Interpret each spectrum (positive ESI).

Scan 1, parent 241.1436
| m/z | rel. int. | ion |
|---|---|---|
| 149.0961 | 999 | C10H13O+ |
| 167.1067 | 507 | C10H15O2+ |
| 131.0856 | 330 | C10H11+ |
| 145.1012 | 289 | C11H13+ |
| 163.1118 | 240 | C11H15O+ |
| 191.1067 | 222 | C12H15O2+ |
| 223.1329 | 203 | C13H19O3+ |
| 107.0855 | 150 | C8H11+ |
| 121.1012 | 143 | C9H13+ |
| 205.1224 | 138 | C13H17O2+ |
| 93.0699 | 78 | C7H9+ |
| 105.0699 | 75 | C8H9+ |
| 135.0804 | 67 | C9H11O+ |
| 119.0856 | 63 | C9H11+ |
| 85.0649 | 63 | C5H9O+ |
| 109.0648 | 53 | C7H9O+ |
| 91.0542 | 51 | C7H7+ |
| 79.0544 | 45 | C6H7+ |
| 135.1168 | 44 | C10H15+ |
| 121.0648 | 36 | C8H9O+ |
| 147.1169 | 31 |  |
| 181.1223 | 28 | C11H17O2+ |
| 117.0699 | 26 | C9H9+ |
| 107.0492 | 25 | C7H7O+ |
| 169.0860 | 24 | C9H13O3+ |
| 173.0961 | 23 | C12H13O+ |
| 209.1175 | 23 | C12H17O3+ |
| 167.0702 | 23 | C9H11O3+ |
Assignment: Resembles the [M+H]+ spectrum of 12-hydroxyjasmonic acid (O=C(O)CC1CCC(=O)C1CC=CCCO, m/z 227.1278); the precursor differs by +CH2. Ion C13H21O4+, neutral C13H20O4. The scaffold is a hypothesis. Eluted at 387 s.

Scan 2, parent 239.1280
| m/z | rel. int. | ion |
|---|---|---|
| 119.0856 | 999 | C9H11+ |
| 161.0962 | 641 | C11H13O+ |
| 207.1017 | 524 | C12H15O3+ |
| 147.0805 | 506 | C10H11O+ |
| 179.1068 | 497 | C11H15O2+ |
| 133.1012 | 412 | C10H13+ |
| 165.0911 | 386 | C10H13O2+ |
| 189.0911 | 368 | C12H13O2+ |
| 197.1172 | 270 |  |
| 105.0700 | 267 | C8H9+ |
| 91.0543 | 208 | C7H7+ |
| 193.1225 | 193 | C12H17O2+ |
| 137.0962 | 186 | C9H13O+ |
| 123.0805 | 184 | C8H11O+ |
| 163.1118 | 173 | C11H15O+ |
| 221.1173 | 171 | C13H17O3+ |
| 239.1275 | 168 | C13H19O4+ precursor |
| 143.0856 | 154 |  |
| 83.0493 | 105 | C5H7O+ |
| 121.0649 | 81 | C8H9O+ |
| 177.0911 | 77 |  |
| 93.0700 | 70 | C7H9+ |
| 151.1118 | 55 | C10H15O+ |
| 125.0598 | 50 | C7H9O2+ |
| 137.0599 | 49 | C8H9O2+ |
| 79.0544 | 45 | C6H7+ |
| 117.0700 | 45 |  |
| 171.0804 | 41 |  |
Assignment: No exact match. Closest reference: Methyl jasmonate, CCC=CCC1C(=O)CCC1CC(=O)OC ([M+H]+ 225.1485), shifted by +13.9793 (+O -H2). That gives C13H18O4 ([M+H]+). The link is tentative. Eluted at 388 s.

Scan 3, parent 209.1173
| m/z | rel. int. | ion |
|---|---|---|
| 131.0857 | 999 | C10H11+ |
| 149.0963 | 781 | C10H13O+ |
| 209.1173 | 536 | C12H17O3+ precursor |
| 145.1013 | 404 | C11H13+ |
| 191.1068 | 372 | C12H15O2+ |
| 163.1119 | 340 | C11H15O+ |
| 107.0856 | 332 | C8H11+ |
| 121.0649 | 265 | C8H9O+ |
| 121.1013 | 253 | C9H13+ |
| 93.0700 | 197 | C7H9+ |
| 79.0545 | 171 | C6H7+ |
| 105.0700 | 157 | C8H9+ |
| 83.0494 | 133 | C5H7O+ |
| 153.0548 | 102 | C8H9O3+ |
| 91.0543 | 100 | C7H7+ |
| 167.1068 | 97 | C10H15O2+ |
| 119.0857 | 75 | C9H11+ |
| 135.0806 | 75 | C9H11O+ |
| 107.0493 | 72 | C7H7O+ |
| 135.1169 | 71 | C10H15+ |
| 109.0650 | 62 | C7H9O+ |
| 173.0963 | 50 | C12H13O+ |
| 95.0492 | 46 | C6H7O+ |
| 125.0599 | 45 | C7H9O2+ |
| 165.0912 | 44 | C10H13O2+ |
| 147.0806 | 44 | C10H11O+ |
| 147.1169 | 43 | C11H15+ |
| 117.0701 | 41 | C9H9+ |
Assignment: Composition C12H17O3+; not identified further. Eluted at 388 s.

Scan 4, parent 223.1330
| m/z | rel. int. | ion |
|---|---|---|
| 149.0963 | 999 | C10H13O+ |
| 145.1013 | 234 | C11H13+ |
| 163.1120 | 224 | C11H15O+ |
| 139.0755 | 205 | C8H11O2+ |
| 131.0856 | 190 | C10H11+ |
| 223.1328 | 173 | C13H19O3+ precursor |
| 107.0856 | 135 | C8H11+ |
| 205.1228 | 134 | C13H17O2+ |
| 191.1068 | 132 | C12H15O2+ |
| 135.0805 | 120 |  |
| 121.1013 | 81 | C9H13+ |
| 91.0543 | 76 | C7H7+ |
| 93.0700 | 64 | C7H9+ |
| 119.0856 | 61 | C9H11+ |
| 105.0700 | 60 | C8H9+ |
| 135.1169 | 48 |  |
| 79.0545 | 44 | C6H7+ |
| 121.0649 | 41 | C8H9O+ |
| 163.0755 | 41 |  |
| 177.1275 | 38 |  |
| 117.0699 | 37 | C9H9+ |
| 147.0805 | 35 | C10H11O+ |
| 177.0911 | 35 |  |
| 107.0493 | 32 | C7H7O+ |
| 159.1170 | 29 |  |
| 147.1169 | 26 | C11H15+ |
| 109.0649 | 25 | C7H9O+ |
| 165.0912 | 25 | C10H13O2+ |
Assignment: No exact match. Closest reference: Methyl jasmonate, CCC=CCC1C(=O)CCC1CC(=O)OC ([M+H]+ 225.1485), shifted by -2.0157 (-H2). So [M+H]+ of C13H18O3. The formula is firmer than the structure. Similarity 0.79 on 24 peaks. Possibly an in-source product of scan 1. Eluted at 389 s.

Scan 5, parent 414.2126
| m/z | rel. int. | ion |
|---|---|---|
| 195.1017 | 999 | C11H15O3+ |
| 379.1774 | 754 |  |
| 167.1068 | 689 | C10H15O2+ |
| 213.1117 | 545 | C11H17O4+ |
| 397.1881 | 499 |  |
| 361.1665 | 494 |  |
| 333.1715 | 423 |  |
| 129.0548 | 408 | C6H9O3+ |
| 315.1610 | 340 |  |
| 167.0705 | 315 | C9H11O3+ |
| 319.1557 | 269 |  |
| 237.1112 | 246 |  |
| 365.1618 | 232 |  |
| 287.1658 | 225 |  |
| 155.0707 | 214 | C8H11O3+ |
| 153.0912 | 213 | C9H13O2+ |
| 301.1451 | 210 |  |
| 351.1826 | 207 |  |
| 177.0912 | 193 | C11H13O2+ |
| 343.1560 | 190 |  |
| 347.1508 | 168 |  |
| 297.1504 | 167 |  |
| 273.1499 | 165 |  |
| 135.0805 | 163 | C9H11O+ |
| 149.0963 | 159 | C10H13O+ |
| 337.1667 | 152 |  |
| 361.2035 | 149 |  |
| 133.1015 | 140 | C10H13+ |
Assignment: Ion C20H32NO8+, likely [M+NH4]+ of C20H28O8; structure open. Eluted at 389 s.

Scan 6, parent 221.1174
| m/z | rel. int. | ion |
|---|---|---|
| 161.0963 | 999 | C11H13O+ |
| 165.0548 | 508 | C9H9O3+ |
| 203.1067 | 475 | C13H15O2+ |
| 85.0286 | 353 | C4H5O2+ |
| 221.1172 | 245 | C13H17O3+ precursor |
| 137.0962 | 243 | C9H13O+ |
| 163.0755 | 153 | C10H11O2+ |
| 83.0494 | 139 | C5H7O+ |
| 133.1013 | 83 | C10H13+ |
| 147.0805 | 76 | C10H11O+ |
| 153.0911 | 70 | C9H13O2+ |
| 119.0857 | 58 | C9H11+ |
| 179.1068 | 52 | C11H15O2+ |
| 137.0600 | 43 | C8H9O2+ |
| 105.0699 | 43 | C8H9+ |
| 143.0857 | 37 |  |
| 175.1119 | 36 |  |
| 161.0605 | 33 |  |
| 91.0543 | 32 |  |
| 146.0727 | 29 |  |
| 193.1227 | 26 |  |
| 147.1167 | 23 |  |
| 189.0909 | 22 |  |
Assignment: Composition C13H17O3+; not identified further. Eluted at 389 s.

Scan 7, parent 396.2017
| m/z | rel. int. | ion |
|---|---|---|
| 361.1647 | 999 | C20H25O6+ |
| 379.1754 | 784 | C20H27O7+ |
| 343.1543 | 487 | C20H23O5+ |
| 333.1699 | 468 | C19H25O5+ |
| 315.1592 | 459 | C19H23O4+ |
| 297.1487 | 240 | C19H21O3+ |
| 301.1440 | 207 | C18H21O4+ |
| 131.0857 | 201 | C10H11+ |
| 319.1545 | 196 | C18H23O5+ |
| 269.1537 | 184 | C18H21O2+ |
| 361.2025 | 184 |  |
| 347.1489 | 178 | C19H23O6+ |
| 343.1913 | 169 |  |
| 287.1645 | 159 | C18H23O3+ |
| 273.1489 | 154 | C17H21O3+ |
| 255.1386 | 149 | C17H19O2+ |
| 333.1330 | 145 | C18H21O6+ |
| 149.0963 | 144 | C10H13O+ |
| 209.1172 | 143 | C12H17O3+ |
| 361.1271 | 142 |  |
| 145.1013 | 142 | C11H13+ |
| 344.9766 | 138 |  |
| 271.1694 | 136 | C18H23O2+ |
| 379.1373 | 132 |  |
| 325.1431 | 131 | C20H21O4+ |
| 283.1332 | 127 | C18H19O3+ |
| 107.0856 | 119 | C8H11+ |
| 287.1285 | 112 | C17H19O4+ |
Assignment: Ion C20H30NO7+, likely [M+NH4]+ of C20H26O7; structure open. Eluted at 390 s.

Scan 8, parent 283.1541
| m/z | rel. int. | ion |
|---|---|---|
| 155.1068 | 999 | C9H15O2+ |
| 223.1328 | 695 | C13H19O3+ |
| 181.0862 | 645 | C10H13O3+ |
| 265.1436 | 600 | C15H21O4+ |
| 107.0856 | 473 | C8H11+ |
| 113.0962 | 434 | C7H13O+ |
| 205.1227 | 389 | C13H17O2+ |
| 97.0649 | 388 | C6H9O+ |
| 113.0598 | 386 | C6H9O2+ |
| 225.1122 | 331 | C12H17O4+ |
| 95.0856 | 290 | C7H11+ |
| 125.0963 | 278 | C8H13O+ |
| 163.1120 | 272 | C11H15O+ |
| 247.1331 | 265 | C15H19O3+ |
| 111.0805 | 262 | C7H11O+ |
| 283.1537 | 261 | C15H23O5+ precursor |
| 181.1222 | 259 | C11H17O2+ |
| 123.0807 | 239 | C8H11O+ |
| 219.1382 | 207 | C14H19O2+ |
| 119.0856 | 205 | C9H11+ |
| 159.1171 | 201 | C12H15+ |
| 207.1018 | 199 | C12H15O3+ |
| 165.0915 | 189 | C10H13O2+ |
| 95.0494 | 189 | C6H7O+ |
| 137.0962 | 186 | C9H13O+ |
| 135.0805 | 183 | C9H11O+ |
| 115.0755 | 182 | C6H11O2+ |
| 153.0914 | 182 | C9H13O2+ |
Assignment: Composition C15H23O5+; not identified further. Eluted at 390 s.

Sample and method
Source given for the study: Ocean Environmental Samples
Acquired on: Q Exactive
Sample: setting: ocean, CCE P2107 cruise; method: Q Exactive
Study: 220420 CCEP2107JA EnvMetabOrbi
Tags: Ocean
Accession: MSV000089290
